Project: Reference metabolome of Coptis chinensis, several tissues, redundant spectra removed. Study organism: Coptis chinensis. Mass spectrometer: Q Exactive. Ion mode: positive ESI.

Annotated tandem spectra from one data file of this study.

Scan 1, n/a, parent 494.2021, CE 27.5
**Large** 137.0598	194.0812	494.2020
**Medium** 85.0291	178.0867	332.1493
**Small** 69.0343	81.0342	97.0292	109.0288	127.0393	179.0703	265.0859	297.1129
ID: Ion C24H32NO10+, likely [M+H]+ of C24H31NO10; structure open. Likely class: Isoquinolines and derivatives. Confidence 0.99.
Peaks: m/z 494.2020 C24H32NO10+ (precursor); m/z 332.1493 C18H22NO5+; m/z 297.1129 C18H17O4+; m/z 265.0859 C17H13O3+; m/z 194.0812 C10H12NO3+; m/z 179.0703 C10H11O3+; m/z 178.0867 C10H12NO2+; m/z 137.0598 C8H9O2+; m/z 127.0393 C6H7O3+; m/z 109.0288 C6H5O2+; m/z 97.0292 C5H5O2+; m/z 85.0291 C4H5O2+; m/z 81.0342 C5H5O+; m/z 69.0343 C4H5O+

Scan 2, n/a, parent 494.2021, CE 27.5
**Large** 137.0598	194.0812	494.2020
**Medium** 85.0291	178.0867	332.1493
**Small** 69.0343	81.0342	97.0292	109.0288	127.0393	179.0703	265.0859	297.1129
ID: Ion C24H32NO10+, likely [M+H]+ of C24H31NO10; structure open. Likely class: Isoquinolines and derivatives. Confidence 0.99.
Peaks: m/z 494.2020 C24H32NO10+ (precursor); m/z 332.1493 C18H22NO5+; m/z 297.1129 C18H17O4+; m/z 265.0859 C17H13O3+; m/z 194.0812 C10H12NO3+; m/z 179.0703 C10H11O3+; m/z 178.0867 C10H12NO2+; m/z 137.0598 C8H9O2+; m/z 127.0393 C6H7O3+; m/z 109.0288 C6H5O2+; m/z 97.0292 C5H5O2+; m/z 85.0291 C4H5O2+; m/z 81.0342 C5H5O+; m/z 69.0343 C4H5O+

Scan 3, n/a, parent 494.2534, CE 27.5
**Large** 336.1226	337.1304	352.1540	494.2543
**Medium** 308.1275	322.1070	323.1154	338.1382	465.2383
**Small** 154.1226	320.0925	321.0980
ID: Ion formula C29H36NO6+; adduct and structure open. Confidence 0.90.
Peaks: m/z 494.2543 C29H36NO6+ (precursor); m/z 352.1540 C21H22NO4+; m/z 338.1382 C20H20NO4+; m/z 337.1304 C20H19NO4+•; m/z 336.1226 C20H18NO4+; m/z 323.1154 C19H17NO4+•; m/z 322.1070 C19H16NO4+; m/z 320.0925 C19H14NO4+; m/z 308.1275 C19H18NO3+; m/z 154.1226 C9H16NO+
